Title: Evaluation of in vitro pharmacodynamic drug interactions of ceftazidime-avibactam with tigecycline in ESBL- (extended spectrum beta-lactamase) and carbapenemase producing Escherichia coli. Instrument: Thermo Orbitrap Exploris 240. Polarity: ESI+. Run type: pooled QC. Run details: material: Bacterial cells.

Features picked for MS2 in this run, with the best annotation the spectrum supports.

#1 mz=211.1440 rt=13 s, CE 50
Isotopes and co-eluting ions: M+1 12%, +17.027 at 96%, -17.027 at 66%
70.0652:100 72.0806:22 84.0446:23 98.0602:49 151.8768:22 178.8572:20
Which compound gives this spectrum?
The ion is C11H19N2O2+.
Annotated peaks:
  m/z 70.0652 C4H8N+
  m/z 72.0806 C4H10N+
  m/z 84.0446 C4H6NO+
  m/z 98.0602 C5H8NO+

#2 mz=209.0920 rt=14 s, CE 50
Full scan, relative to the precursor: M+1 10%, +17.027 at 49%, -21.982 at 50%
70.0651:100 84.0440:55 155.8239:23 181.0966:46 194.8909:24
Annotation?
The ion is C10H13N2O3+.
Annotated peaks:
  m/z 70.0651 C4H8N+
  m/z 84.0440 C4H6NO+
  m/z 181.0966 C9H13N2O2+ loss of CO
Possible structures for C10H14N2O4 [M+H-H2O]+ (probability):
  PyroGlu-Pro, O=C1CCC(C(=O)N2CCCC2C(=O)O)N1 (15%)
  not listed (85%)

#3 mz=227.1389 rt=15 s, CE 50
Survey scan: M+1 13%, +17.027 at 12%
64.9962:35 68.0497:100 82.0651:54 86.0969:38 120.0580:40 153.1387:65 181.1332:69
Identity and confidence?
C11H19N2O3+; most likely C11H18N2O3 as [M+H]+. No structure assigned. Class: Carboxylic acids and derivatives.
Annotated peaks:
  m/z 68.0497 C4H6N+
  m/z 82.0651 C5H8N+
  m/z 86.0969 C5H12N+
  m/z 153.1387 C9H17N2+ loss of C2H2O3
  m/z 181.1332 C10H17N2O+ loss of CH2O2

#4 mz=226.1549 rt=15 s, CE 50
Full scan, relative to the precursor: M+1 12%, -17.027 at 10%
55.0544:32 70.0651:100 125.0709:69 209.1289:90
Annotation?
The ion is C11H20N3O2+.
Annotated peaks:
  m/z 55.0544 C4H7+
  m/z 70.0651 C4H8N+
  m/z 125.0709 C6H9N2O+
  m/z 209.1289 C11H17N2O2+ loss of NH3

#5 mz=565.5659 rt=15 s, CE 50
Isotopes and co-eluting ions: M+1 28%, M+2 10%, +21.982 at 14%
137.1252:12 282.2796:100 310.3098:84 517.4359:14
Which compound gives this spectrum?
The ion is C36H73N2O2+.
Annotated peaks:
  m/z 282.2796 C18H36NO+
  m/z 310.3098 C20H40NO+
Possible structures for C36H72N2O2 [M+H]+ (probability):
  N-[2-(hexadecanoylamino)ethyl]octadecanamide, CCCCCCCCCCCCCCCCCC(=O)NCCNC(=O)CCCCCCCCCCCCCCC (35%)
  N-[4-(hexadecanoylamino)butyl]hexadecanamide, CCCCCCCCCCCCCCCC(=O)NCCCCNC(=O)CCCCCCCCCCCCCCC (4%)
  not listed (61%)

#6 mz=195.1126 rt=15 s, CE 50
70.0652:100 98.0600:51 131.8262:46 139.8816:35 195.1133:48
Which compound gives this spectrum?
The ion is C10H15N2O2+.
Annotated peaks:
  m/z 70.0652 C4H8N+
  m/z 98.0600 C5H8NO+ loss of C5H7NO
  m/z 195.1133 C10H15N2O2+ precursor

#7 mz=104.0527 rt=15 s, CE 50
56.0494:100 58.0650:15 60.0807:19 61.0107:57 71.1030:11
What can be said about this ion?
The ion is C4H10NS+. May be an in-source fragment.
Annotated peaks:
  m/z 56.0494 C3H6N+ loss of CH4S
  m/z 58.0650 C3H8N+ loss of CH2S
  m/z 60.0807 C3H10N+ loss of CS
  m/z 61.0107 C2H5S+ loss of C2H5N

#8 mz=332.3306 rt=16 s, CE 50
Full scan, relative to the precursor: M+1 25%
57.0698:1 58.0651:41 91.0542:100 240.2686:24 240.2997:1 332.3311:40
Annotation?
The ion is C23H42N+.
Annotated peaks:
  m/z 58.0651 C3H8N+
  m/z 91.0542 C7H7+
  m/z 240.2686 C16H34N+ loss of C7H8
  m/z 332.3311 C23H42N+ precursor

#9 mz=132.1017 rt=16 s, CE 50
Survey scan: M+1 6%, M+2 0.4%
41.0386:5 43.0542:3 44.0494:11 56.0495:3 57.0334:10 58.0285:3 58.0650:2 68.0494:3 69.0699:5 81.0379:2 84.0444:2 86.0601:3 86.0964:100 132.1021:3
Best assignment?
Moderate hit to Leucine, CC(C)CC(N)C(=O)O; C6H13NO2 as [M+H]+. The formula is firmer than the structure. Alternative with the same formula: Norleucine (CCCCC(N)C(=O)O).
Annotated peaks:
  m/z 41.0386 C3H5+ loss of C3H9NO2
  m/z 43.0542 C3H7+ loss of C3H7NO2
  m/z 44.0494 C2H6N+ loss of C4H8O2
  m/z 69.0699 C5H9+ loss of CH5NO2
  m/z 86.0964 C5H12N+ loss of CH2O2
  m/z 132.1021 C6H14NO2+ precursor

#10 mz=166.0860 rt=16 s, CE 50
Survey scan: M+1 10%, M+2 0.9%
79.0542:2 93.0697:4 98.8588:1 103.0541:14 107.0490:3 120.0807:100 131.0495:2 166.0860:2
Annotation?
Phenylalanine, C9H11NO2, [M+H]+, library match (level 2). SMILES NC(Cc1ccccc1)C(=O)O.
Annotated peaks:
  m/z 79.0542 C6H7+ loss of C3H5NO2
  m/z 93.0697 C7H9+ loss of C2H3NO2
  m/z 103.0541 C8H7+ loss of CH5NO2
  m/z 107.0490 C7H7O+ loss of C2H5NO
  m/z 120.0807 C8H10N+ loss of CH2O2
  m/z 131.0495 C9H7O+ loss of H2O + NH3
  m/z 166.0860 C9H12NO2+ precursor

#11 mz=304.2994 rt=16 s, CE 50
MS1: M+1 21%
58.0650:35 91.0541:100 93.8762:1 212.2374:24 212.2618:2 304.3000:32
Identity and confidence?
The ion is C21H38N+. Class: Benzene and substituted derivatives.
Annotated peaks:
  m/z 58.0650 C3H8N+
  m/z 91.0541 C7H7+
  m/z 212.2374 C14H30N+ loss of C7H8
  m/z 304.3000 C21H38N+ precursor

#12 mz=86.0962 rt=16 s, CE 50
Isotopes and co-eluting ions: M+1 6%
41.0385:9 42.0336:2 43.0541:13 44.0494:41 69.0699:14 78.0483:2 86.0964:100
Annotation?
The ion is C5H12N+. May be an in-source fragment.
Annotated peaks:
  m/z 41.0385 C3H5+ loss of C2H7N
  m/z 42.0336 C2H4N+ loss of C3H8
  m/z 43.0541 C3H7+ loss of C2H5N
  m/z 44.0494 C2H6N+ loss of C3H6
  m/z 69.0699 C5H9+ loss of NH3
  m/z 86.0964 C5H12N+ precursor

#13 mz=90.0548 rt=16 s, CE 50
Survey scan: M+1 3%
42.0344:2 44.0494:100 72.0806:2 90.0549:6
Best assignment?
C3H8NO2+; most likely C3H7NO2 as [M+H]+. No structure assigned.
Annotated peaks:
  m/z 44.0494 C2H6N+ loss of CH2O2
  m/z 90.0549 C3H8NO2+ precursor
Possible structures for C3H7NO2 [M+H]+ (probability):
  Alanine, CC(N)C(=O)O (28%)
  Sarcosine, CNCC(=O)O (15%)
  not listed (57%)

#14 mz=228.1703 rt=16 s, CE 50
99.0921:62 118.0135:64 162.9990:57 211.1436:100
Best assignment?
The ion is C11H22N3O2+.
Annotated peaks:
  m/z 99.0921 C5H11N2+
  m/z 211.1436 C11H19N2O2+ loss of NH3
Possible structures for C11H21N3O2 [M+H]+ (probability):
  CC1(C(=O)N2CCNCC2CN)CCCO1 (15%)
  not listed (85%)

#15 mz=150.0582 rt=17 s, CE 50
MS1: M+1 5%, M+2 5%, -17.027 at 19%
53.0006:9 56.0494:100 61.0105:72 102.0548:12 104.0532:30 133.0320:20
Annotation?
Putatively Methionine (C5H11NO2S, [M+H]+): CSCCC(N)C(=O)O.
Annotated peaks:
  m/z 56.0494 C3H6N+ loss of C2H6O2S
  m/z 61.0105 C2H5S+ loss of C3H7NO2
  m/z 102.0548 C4H8NO2+ loss of CH4S
  m/z 104.0532 C4H10NS+ loss of CH2O2
  m/z 133.0320 C5H9O2S+ loss of NH3

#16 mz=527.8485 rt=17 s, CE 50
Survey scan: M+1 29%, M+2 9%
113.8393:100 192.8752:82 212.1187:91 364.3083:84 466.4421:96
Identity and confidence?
Unknown.

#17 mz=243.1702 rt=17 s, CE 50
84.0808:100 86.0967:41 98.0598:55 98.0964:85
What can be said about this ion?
The ion is C12H23N2O3+.
Annotated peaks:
  m/z 84.0808 C5H10N+
  m/z 86.0967 C5H12N+
  m/z 98.0598 C5H8NO+
  m/z 98.0964 C6H12N+

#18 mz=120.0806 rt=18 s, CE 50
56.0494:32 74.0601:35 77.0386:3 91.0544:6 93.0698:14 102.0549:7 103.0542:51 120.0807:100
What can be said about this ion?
The ion is C8H10N+. May be an in-source fragment.
Annotated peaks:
  m/z 56.0494 C3H6N+ loss of C5H4
  m/z 77.0386 C6H5+ loss of C2H5N
  m/z 91.0544 C7H7+ loss of CH3N
  m/z 93.0698 C7H9+ loss of HCN
  m/z 103.0542 C8H7+ loss of NH3
  m/z 120.0807 C8H10N+ precursor
